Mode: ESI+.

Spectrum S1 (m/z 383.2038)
big peaks: 227.114 [C9H15N4O3+] 110.071 [C5H8N3+]. mid-size peaks: 383.205 [C16H27N6O5+ precursor] 294.156 [C13H20N5O3+] 276.146 [C13H18N5O2+] 209.103 [C9H13N4O2+]. small peaks: 365.194 348.167 251.151 181.108 [C8H13N4O+] 156.077 [C6H10N3O2+] 129.102 [C6H13N2O+] 121.065 72.081 [C4H10N+].
Annotation?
Ion C16H27N6O5+, likely [M+H]+ of C16H26N6O5; structure open. Class: Polypeptides. Eluted at 75 s.
Structure candidates for C16H26N6O5 [M+H]+, most likely first: CC(NC(=O)C(Cc1cnc[nH]1)NC(=O)C(NC(=O)CN)C(C)C)C(=O)O (in silico) (0.15); none of these (0.85)

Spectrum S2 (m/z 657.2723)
big peaks: 332.146 [C13H22N3O7+]. mid-size peaks: 185.092 [C8H13N2O3+]. small peaks: 639.262 510.220 423.188 314.135 [C13H20N3O6+] 296.124 235.093 167.082 157.097 [C7H13N2O2+] 148.061.
What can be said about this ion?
Ion C27H41N6O13+, likely [M+H]+ of C27H40N6O13; structure open. Class: Peptidomimetics. Eluted at 63 s.
Structure candidates for C27H40N6O13 [M+H]+, most likely first: CC(C)C(NC(=O)C(CC(=O)O)NC(=O)C1CCC(=O)N1)C(=O)N1CCCC1C(=O)NC(CO)C(=O)NC(CCC(=O)O)C(=O)O (in silico) (0.22); none of these (0.78)

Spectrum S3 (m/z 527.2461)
big peaks: 217.119. mid-size peaks: 311.135 [C13H19N4O5+]. small peaks: 527.248 [C22H35N6O9+ precursor] 509.236 [C22H33N6O8+] 327.167 209.092 200.103 199.108 [C9H15N2O3+] 183.077 [C8H11N2O3+] 181.097 155.082 [C7H11N2O2+] 120.066 101.071 [C4H9N2O+] 84.044 [C4H6NO+].
Best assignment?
Ion C22H35N6O9+, likely [M+H]+ of C22H34N6O9; structure open. Class: Polypeptides. Eluted at 77 s.
Structure candidates for C22H34N6O9 [M+H]+, most likely first: CC(NC(=O)C1CCC(=O)N1)C(=O)NC(CCC(N)=O)C(=O)N1CCCC1C(=O)NC(C(=O)O)C(C)O (in silico) (0.18); none of these (0.82)

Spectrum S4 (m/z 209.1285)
big peaks: 209.128 [C11H17N2O2+ precursor] 125.071 [C6H9N2O+] 70.065 [C4H8N+]. mid-size peaks: 154.074 [C7H10N2O2+•] 84.081 [C5H10N+]. small peaks: 181.133 [C10H17N2O+] 153.066 [C7H9N2O2+] 136.112 112.076 [C6H10NO+] 98.060 [C5H8NO+] 97.076 84.044 67.054 [C5H7+].
What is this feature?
Composition C11H17N2O2+; not identified further. Class: Carboxylic acids and derivatives. Eluted at 85 s.

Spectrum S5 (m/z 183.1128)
big peaks: 138.091 [C8H12NO+] 84.044 [C4H6NO+] 72.081 [C4H10N+]. mid-size peaks: 183.113 [C9H15N2O2+ precursor] 55.054 [C4H7+]. small peaks: 178.056 160.046 155.118 [C8H15N2O+] 137.029 119.019 110.096 [C7H12N+] 94.065 70.065 [C4H8N+] 56.049 [C3H6N+].
Which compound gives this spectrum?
Composition C9H15N2O2+; not identified further. Possibly formed in the source. Eluted at 81 s.

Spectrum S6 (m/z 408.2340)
big peaks: 354.203 [C17H28N3O5+] 324.192 [C16H26N3O4+]. mid-size peaks: 408.235 [C17H34N3O8+ precursor] 390.224 [C17H32N3O7+] 372.214 336.193 [C17H26N3O4+] 255.134 246.182 [C11H24N3O3+] 225.124 180.102 [C10H14NO2+] 150.091 [C9H12NO+] 84.081 [C5H10N+]. small peaks: 128.071 [C6H10NO2+] 72.081 [C4H10N+].
What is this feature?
Ion C17H34N3O8+, likely [M+H]+ of C17H33N3O8; structure open. Class: Carboxylic acids and derivatives. Eluted at 86 s.

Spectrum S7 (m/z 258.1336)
big peaks: 258.133 [C12H20NO5+ precursor] 212.128 [C11H18NO3+] 112.039 [C5H6NO2+]. mid-size peaks: 210.112 [C11H16NO3+] 164.107 [C10H14NO+] 143.058 97.028 [C5H5O2+] 81.033 [C5H5O+]. small peaks: 182.117 [C10H16NO2+] 168.102 [C9H14NO2+] 156.065 [C7H10NO3+] 138.055 [C7H8NO2+] 86.096 [C5H12N+] 84.044 [C4H6NO+].
Identity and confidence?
Composition C12H20NO5+; not identified further. Eluted at 68 s.

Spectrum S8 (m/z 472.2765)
big peaks: 244.165 [C11H22N3O3+]. mid-size peaks: 472.276 [C21H38N5O7+ precursor] 129.102 [C6H13N2O+] 70.065 [C4H8N+]. small peaks: 454.229 373.183 229.118 226.155 [C11H20N3O2+] 208.108 147.113 [C6H15N2O2+] 130.086 [C6H12NO2+] 101.107 86.096 [C5H12N+] 84.081 [C5H10N+].
What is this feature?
Ion C21H38N5O7+, likely [M+H]+ of C21H37N5O7; structure open. Eluted at 71 s.

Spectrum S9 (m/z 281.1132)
big peaks: 120.081 [C8H10N+]. mid-size peaks: 235.108 [C12H15N2O3+] 166.086 [C9H12NO2+] 70.029 [C3H4NO+]. small peaks: 281.113 [C13H17N2O5+ precursor] 189.102 131.049 [C9H7O+] 130.065 [C9H8N+] 103.054 [C8H7+] 74.024.
Identity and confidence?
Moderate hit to Asp-Phe, NC(CC(=O)O)C(O)=NC(Cc1ccccc1)C(=O)O; C13H16N2O5 as [M+H]+. The formula is firmer than the structure. Eluted at 74 s.

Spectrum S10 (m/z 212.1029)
big peaks: 212.103 [C9H14N3O3+ precursor] 195.076 [C9H11N2O3+] 125.071 [C6H9N2O+]. mid-size peaks: 184.108 [C8H14N3O2+] 70.065 [C4H8N+]. small peaks: 153.066 [C7H9N2O2+] 142.086 141.066 138.102 96.081 [C6H10N+] 71.049 [C4H7O+].
What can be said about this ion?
Ion C9H14N3O3+, likely [M+H]+ of C9H13N3O3; structure open. Class: Carboxylic acids and derivatives. Eluted at 69 s.
Structure candidates for C9H13N3O3 [M+H]+, most likely first: NC(=O)CC1NC(=O)C2CCCN2C1=O (in silico) (0.12); none of these (0.88)

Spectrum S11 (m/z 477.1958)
big peaks: 477.196 [C20H30N4NaO8+ precursor]. mid-size peaks: 378.128 237.121 [C10H18N2NaO3+]. small peaks: 449.190 431.179 377.132 [C16H22N2NaO7+] 360.117 304.115 [C14H19NNaO5+] 281.075 [C10H14N2NaO6+] 263.064 [C10H12N2NaO5+] 235.069 [C9H12N2NaO4+] 140.068 [C5H11NNaO2+] 138.053 [C5H9NNaO2+] 84.081 [C5H10N+].
What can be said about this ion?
Ion C20H30N4NaO8+, likely [M+Na]+ of C20H30N4O8; structure open. Class: Polypeptides. Eluted at 62 s.
Structure candidates for C20H30N4O8 [M+Na]+, most likely first: CC(C)C(NC(=O)C1CCCN1C(=O)C(CCC(=O)O)NC(=O)C1CCC(=O)N1)C(=O)O (in silico) (0.21); none of these (0.79)

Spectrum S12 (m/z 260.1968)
big peaks: 84.081 [C5H10N+]. small peaks: 260.197 [C12H26N3O3+ precursor] 243.170 [C12H23N2O3+] 147.113 [C6H15N2O2+] 130.086 [C6H12NO2+] 129.102 [C6H13N2O+] 101.107 [C5H13N2+] 86.096 [C5H12N+] 56.049 [C3H6N+].
What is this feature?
C12H25N3O3, seen as [M+H]+. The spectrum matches H-Lys-Leu-OH, CC(C)CC(NC(=O)C(N)CCCCN)C(=O)O (MSI level 2). Regioisomers cannot be ruled out by MS2. Class: Organic acids and derivatives / Carboxylic acids and derivatives. Eluted at 68 s.

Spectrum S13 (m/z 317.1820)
big peaks: 147.077 [C5H11N2O3+] 143.118 [C7H15N2O+] 130.050 [C5H8NO3+] 86.097 [C5H12N+]. mid-size peaks: 157.134 [C8H17N2O+] 133.061 [C4H9N2O3+] 84.081 [C5H10N+] 84.044 [C4H6NO+]. small peaks: 171.113 [C8H15N2O2+] 148.061 [C5H10NO4+] 129.102 [C6H13N2O+] 101.071 [C4H9N2O+] 75.055 [C2H7N2O+] 72.081 [C4H10N+].
What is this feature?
Ion C13H25N4O5+, likely [M+H]+ of C13H24N4O5; structure open. Eluted at 76 s.
Structure candidates for C13H24N4O5 [M+H]+, most likely first: Gly-Leu-Gln, CC(C)CC(NC(=O)CN)C(=O)NC(CCC(N)=O)C(=O)O (0.17); Gly-Ile-Gln, CCC(C)C(NC(=O)CN)C(=O)NC(CCC(N)=O)C(=O)O (0.12); none of these (0.71)

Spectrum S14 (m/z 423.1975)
big peaks: 387.177 [C17H27N2O8+] 339.155 [C16H23N2O6+]. mid-size peaks: 405.187 [C17H29N2O9+] 369.166 [C17H25N2O7+] 230.139 [C11H20NO4+] 164.107 [C10H14NO+] 120.081 [C8H10N+] 86.096 [C5H12N+]. small peaks: 423.195 [C17H31N2O10+ precursor] 261.145 [C11H21N2O5+] 226.071 [C10H12NO5+] 212.128 [C11H18NO3+] 128.107 [C7H14NO+] 96.044 [C5H6NO+].
Which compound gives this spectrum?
Ion C17H31N2O10+, likely [M+H]+ of C17H30N2O10; structure open. Class: Carboxylic acids and derivatives. Eluted at 62 s.
Structure candidates for C17H30N2O10 [M+H]+, most likely first: N-Fructosyl isoleucylglutamate, CCC(C)C(NCC1(O)OCC(O)C(O)C1O)C(=O)NC(CCC(=O)O)C(=O)O (0.14); CC(C)CC(NCC(=O)C(O)C(O)C(O)CO)C(=O)NC(CCC(=O)O)C(=O)O (in silico) (0.10); none of these (0.76)

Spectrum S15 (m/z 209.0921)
big peaks: 181.097 [C9H13N2O2+] 70.065 [C4H8N+]. mid-size peaks: 209.092 [C10H13N2O3+ precursor] 84.044 [C4H6NO+]. small peaks: 153.102 136.087 125.071 [C6H9N2O+] 124.087 123.092 110.071 96.068 87.044 56.049.
Annotation?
Composition C10H13N2O3+; not identified further. Eluted at 61 s.

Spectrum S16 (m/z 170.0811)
big peaks: 152.071 [C8H10NO2+] 134.060 [C8H8NO+]. mid-size peaks: 170.081 [C8H12NO3+ precursor]. small peaks: 124.076 [C7H10NO+] 106.065 [C7H8N+] 96.081 [C6H10N+] 95.049 94.065 81.057 80.049 79.054 [C6H7+] 77.039.
Which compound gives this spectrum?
Putatively pyridoxine (C8H11NO3, [M+H]+): Cc1ncc(CO)c(CO)c1O. (Organoheterocyclic compounds / Pyridines and derivatives). Eluted at 70 s.

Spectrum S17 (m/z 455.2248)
big peaks: 455.225 [C19H31N6O7+ precursor] 156.077 [C6H10N3O2+] 110.071 [C5H8N3+]. mid-size peaks: 437.215 [C19H29N6O6+] 86.096 [C5H12N+]. small peaks: 326.183 [C14H24N5O4+] 308.172 [C14H22N5O3+] 290.161 285.120 [C11H17N4O5+] 269.161 [C12H21N4O3+] 187.072 169.061 95.060 84.044 [C4H6NO+].
What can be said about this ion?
Ion C19H31N6O7+, likely [M+H]+ of C19H30N6O7; structure open. Eluted at 81 s.
Structure candidates for C19H30N6O7 [M+H]+, most likely first: CCC(C)C(NC(=O)CNC(=O)C(N)CCC(=O)O)C(=O)NC(Cc1cnc[nH]1)C(=O)O (in silico) (0.12); CC(C)CC(NC(=O)CNC(=O)C(N)CCC(=O)O)C(=O)NC(Cc1cnc[nH]1)C(=O)O (in silico) (0.04); none of these (0.84)

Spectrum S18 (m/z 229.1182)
big peaks: 84.044 [C4H6NO+] 72.081 [C4H10N+] 70.065 [C4H8N+]. mid-size peaks: 183.113 [C9H15N2O2+] 118.086 [C5H12NO2+]. small peaks: 229.118 [C10H17N2O4+ precursor] 183.149 155.118 [C8H15N2O+] 138.091 [C8H12NO+] 56.050 [C3H6N+] 55.054 [C4H7+].
Best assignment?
Composition C10H17N2O4+; not identified further. Class: Carboxylic acids and derivatives. Eluted at 80 s.

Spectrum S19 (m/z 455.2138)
big peaks: 216.143 215.139 [C10H19N2O3+] 70.065 [C4H8N+]. small peaks: 410.213 339.139 242.086 241.082 195.077 170.137 169.134 [C9H17N2O+] 102.055 85.048 84.044 [C4H6NO+] 71.068.
Best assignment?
Ion C20H31N4O8+, likely [M+H]+ of C20H30N4O8; structure open. Class: Polypeptides. Eluted at 62 s.
Structure candidates, most likely first: CC(C)C(NC(=O)C1CCCN1C(=O)C(CCC(=O)O)NC(=O)C1CCC(=O)N1)C(=O)O as [M+H]+ (in silico) (0.14); CC(C)C(NC(=O)C1CCCN1C(=O)C(CCC(=O)O)NC(=O)C(N)CCC(=O)O)C(=O)O as [M+H-H2O]+ (in silico) (0.06); none of these (0.80)

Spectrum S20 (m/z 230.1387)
big peaks: 230.139 [C11H20NO4+ precursor]. mid-size peaks: 98.096 [C6H12N+]. small peaks: 212.128 [C11H18NO3+] 128.107 [C7H14NO+] 113.023 [C5H5O3+] 100.076 [C5H10NO+] 97.028 [C5H5O2+] 86.096 [C5H12N+] 85.028 [C4H5O2+] 72.044 [C3H6NO+] 70.065 [C4H8N+] 69.033 [C4H5O+] 57.033 [C3H5O+] 55.018 [C3H3O+].
Best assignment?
Composition C11H20NO4+; not identified further. Eluted at 68 s.

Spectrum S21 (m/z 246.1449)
big peaks: 212.092 187.108 [C8H15N2O3+] 166.086 [C9H12NO2+] 141.102 [C7H13N2O+] 110.024 [C5H4NO2+] 87.055 [C3H7N2O+] 86.096 [C5H12N+]. mid-size peaks: 229.118 [C10H17N2O4+] 200.139 [C9H18N3O2+] 132.102 [C6H14NO2+] 113.107 [C6H13N2+] 98.024 [C4H4NO2+] 84.081 [C5H10N+] 69.070 [C5H9+].
What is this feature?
Ion C10H20N3O4+, likely [M+H]+ of C10H19N3O4; structure open. Class: Carboxylic acids and derivatives. Eluted at 67 s.
Structure candidates for C10H19N3O4 [M+H]+, most likely first: Asparaginyl-Isoleucine, CCC(C)C(NC(=O)C(N)CC(N)=O)C(=O)O (0.18); Asn-Leu, CC(C)CC(NC(=O)C(N)CC(N)=O)C(=O)O (0.04); none of these (0.78)

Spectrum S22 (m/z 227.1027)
big peaks: 209.092 [C10H13N2O3+] 181.097 [C9H13N2O2+] 70.065 [C4H8N+]. mid-size peaks: 84.044 [C4H6NO+]. small peaks: 227.103 [C10H15N2O4+ precursor] 153.102 125.071 [C6H9N2O+] 116.071.
What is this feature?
Composition C10H15N2O4+; not identified further. Class: Carboxylic acids and derivatives. Eluted at 61 s.

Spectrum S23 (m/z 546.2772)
big peaks: 399.225 [C20H33NO7+•] 300.156 [C13H22N3O5+] 247.129 [C10H19N2O5+] 86.096 [C5H12N+]. mid-size peaks: 371.230 187.072 [C7H11N2O4+] 185.165 [C10H21N2O+] 159.077 [C6H11N2O3+] 141.066 [C6H9N2O2+] 72.081 [C4H10N+]. small peaks: 360.213 [C16H30N3O6+] 272.161 [C12H22N3O4+] 213.160 [C11H21N2O2+] 148.061 [C5H10NO4+].
Which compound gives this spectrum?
Ion C23H40N5O10+, likely [M+H]+ of C23H39N5O10; structure open. Class: Carboxylic acids and derivatives. Eluted at 78 s.
Structure candidates for C23H39N5O10 [M+H]+, most likely first: CCC(C)C(NC(=O)C(CCC(=O)O)NC(=O)CN)C(=O)NC(C(=O)NC(CCC(=O)O)C(=O)O)C(C)C (in silico) (0.13); none of these (0.87)

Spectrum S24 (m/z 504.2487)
big peaks: 504.249 [C21H38N5O7S+ precursor] 247.111. mid-size peaks: 240.134 [C11H18N3O3+] 129.102 [C6H13N2O+] 84.081 [C5H10N+] 70.065 [C4H8N+]. small peaks: 486.239 376.155 358.144 [C15H24N3O5S+] 258.145 [C11H20N3O4+] 241.130 209.092 181.097 150.058 [C5H12NO2S+].
Which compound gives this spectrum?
Ion C21H38N5O7S+, likely [M+H]+ of C21H37N5O7S; structure open. Eluted at 73 s.
Structure candidates for C21H37N5O7S [M+H]+, most likely first: CSCCC(NC(=O)C1CCCN1C(=O)C(CCC(=O)O)NC(=O)C(N)CCCCN)C(=O)O (in silico) (0.22); none of these (0.78)

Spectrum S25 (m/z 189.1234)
big peaks: 86.096 [C5H12N+]. mid-size peaks: 143.118 [C7H15N2O+] 132.102 [C6H14NO2+].
Best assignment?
Composition C8H17N2O3+; not identified further. Class: Carboxylic acids and derivatives. Possibly formed in the source. Eluted at 68 s.

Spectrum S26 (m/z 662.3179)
big peaks: 662.319 [C27H48N7O10S+ precursor]. mid-size peaks: 598.320 [C26H44N7O9+] 244.166 [C11H22N3O3+]. small peaks: 644.308 [C27H46N7O9S+] 580.310 [C26H42N7O8+] 348.123 330.112 315.203 [C14H27N4O4+] 284.124 226.155 [C11H20N3O2+] 173.092 [C7H13N2O3+] 147.113 [C6H15N2O2+] 129.102 [C6H13N2O+] 84.081 [C5H10N+].
Identity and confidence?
Ion C27H48N7O10S+, likely [M+H]+ of C27H47N7O10S; structure open. Class: Polypeptides. Eluted at 60 s.
Structure candidates for C27H47N7O10S [M+H]+, most likely first: CC(NC(=O)C(N)CCC(=O)O)C(=O)NC(CCS(C)=O)C(=O)NC(C)C(=O)N1CCCC1C(=O)NC(CCCCN)C(=O)O (in silico) (0.17); none of these (0.83)

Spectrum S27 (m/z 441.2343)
big peaks: 441.235 [C20H33N4O7+ precursor] 326.172 [C15H24N3O5+] 227.103 [C10H15N2O4+] 197.129 [C10H17N2O2+] 169.134 [C9H17N2O+] 70.065 [C4H8N+]. mid-size peaks: 245.114 [C10H17N2O5+] 116.071 [C5H10NO2+]. small peaks: 344.182 229.119 [C10H17N2O4+] 209.092 [C10H13N2O3+] 181.097 [C9H13N2O2+] 84.044 [C4H6NO+] 72.081 [C4H10N+].
What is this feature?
Ion C20H33N4O7+, likely [M+H]+ of C20H32N4O7; structure open. Class: Polypeptides. Eluted at 71 s.
Structure candidates for C20H32N4O7 [M+H]+, most likely first: CC(C)C(NC(=O)C1CCCN1)C(=O)NC(CCC(=O)O)C(=O)N1CCCC1C(=O)O (in silico) (0.22); none of these (0.78)

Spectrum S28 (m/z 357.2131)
big peaks: 357.214 [C16H29N4O5+ precursor] 129.102 [C6H13N2O+]. mid-size peaks: 240.134 [C11H18N3O3+] 183.113 [C9H15N2O2+] 147.113 [C6H15N2O2+] 147.077 [C5H11N2O3+] 130.086 [C6H12NO2+] 84.081 [C5H10N+] 84.044 [C4H6NO+] 72.081 [C4H10N+]. small peaks: 258.145 [C11H20N3O4+] 222.124 [C11H16N3O2+] 138.091 [C8H12NO+] 130.050 [C5H8NO3+].
What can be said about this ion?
Composition C16H29N4O5+; not identified further. Class: Polypeptides. Eluted at 80 s.

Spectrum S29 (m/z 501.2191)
big peaks: 260.096 259.092 [C10H15N2O6+] 197.128 [C10H17N2O2+] 148.060 [C5H10NO4+] 102.055 [C4H8NO2+] 84.044 [C4H6NO+]. mid-size peaks: 355.169 242.085 241.082 [C10H13N2O5+] 226.127 225.123 [C11H17N2O3+] 198.132 130.050 [C5H8NO3+] 86.096 [C5H12N+].
Annotation?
Ion C21H33N4O10+, likely [M+H]+ of C21H32N4O10; structure open. Eluted at 65 s.

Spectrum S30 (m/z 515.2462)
big peaks: 302.135 [C12H20N3O6+]. mid-size peaks: 70.065 [C4H8N+]. small peaks: 214.119 205.082 186.124 [C8H16N3O2+] 155.082 [C7H11N2O2+] 141.102 127.087 [C6H11N2O+] 72.081.
Best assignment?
Ion C21H35N6O9+, likely [M+H]+ of C21H34N6O9; structure open. Class: Carboxylic acids and derivatives. Eluted at 83 s.
Structure candidates for C21H34N6O9 [M+H]+, most likely first: CC(C)C(NC(=O)C(N)CC(N)=O)C(=O)N1CCCC1C(=O)NCC(=O)NC(CCC(=O)O)C(=O)O (in silico) (0.21); none of these (0.79)

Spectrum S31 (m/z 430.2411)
big peaks: 430.241 [C17H32N7O6+ precursor]. mid-size peaks: 226.119 [C10H16N3O3+] 70.065 [C4H8N+]. small peaks: 413.212 315.167 [C13H23N4O5+] 313.151 [C13H21N4O5+] 244.141 [C9H18N5O3+] 227.114 [C9H15N4O3+] 199.119 [C8H15N4O2+] 198.124 [C9H16N3O2+] 187.108 [C8H15N2O3+] 157.108 [C6H13N4O+] 115.086 [C5H11N2O+] 112.087 [C5H10N3+].
What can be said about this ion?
Ion C17H32N7O6+, likely [M+H]+ of C17H31N7O6; structure open. Eluted at 59 s.

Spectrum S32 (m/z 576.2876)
big peaks: 576.290 [C24H42N5O11+ precursor] 429.234 [C19H33N4O7+] 401.240 [C18H33N4O6+] 330.166 [C14H24N3O6+] 312.155 [C14H22N3O5+] 86.096 [C5H12N+]. mid-size peaks: 362.156 [C14H24N3O8+] 247.129 [C10H19N2O5+] 215.139 [C10H19N2O3+] 215.103 [C9H15N2O4+] 197.128 [C10H17N2O2+] 187.144 [C9H19N2O2+] 187.108 [C8H15N2O3+] 148.060 [C5H10NO4+].
Which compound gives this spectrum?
Ion C24H42N5O11+, likely [M+H]+ of C24H41N5O11; structure open. Eluted at 86 s.

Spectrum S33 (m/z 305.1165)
big peaks: 146.027 [C5H8NO2S+]. mid-size peaks: 100.021 [C4H6NS+]. small peaks: 305.116 [C12H21N2O5S+ precursor] 263.091 259.111 [C11H19N2O3S+] 155.118 143.118 133.061 105.000 [C3H5O2S+] 86.990 [C3H3OS+] 86.096 [C5H12N+] 58.995 [C2H3S+].
Identity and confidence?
Ion C12H21N2O5S+, likely [M+H]+ of C12H20N2O5S; structure open. Class: Carboxylic acids and derivatives. Eluted at 80 s.

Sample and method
Source: Bifidobacterium longum
Instrument: Orbitrap Fusion Lumos
Preparation in this study: Culture extracted with methanol-water (4:1); reverse-phase C18 LC-MS, positive electrospray, Orbitrap Fusion Lumos.
Method: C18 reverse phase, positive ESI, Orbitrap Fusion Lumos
Extract: methanol-water (4:1)
Time: 8 hours
Material: culture
Treatment: GR-7 (bile salt hydrolase inhibitor) with cholic acid and deoxycholic acid
Data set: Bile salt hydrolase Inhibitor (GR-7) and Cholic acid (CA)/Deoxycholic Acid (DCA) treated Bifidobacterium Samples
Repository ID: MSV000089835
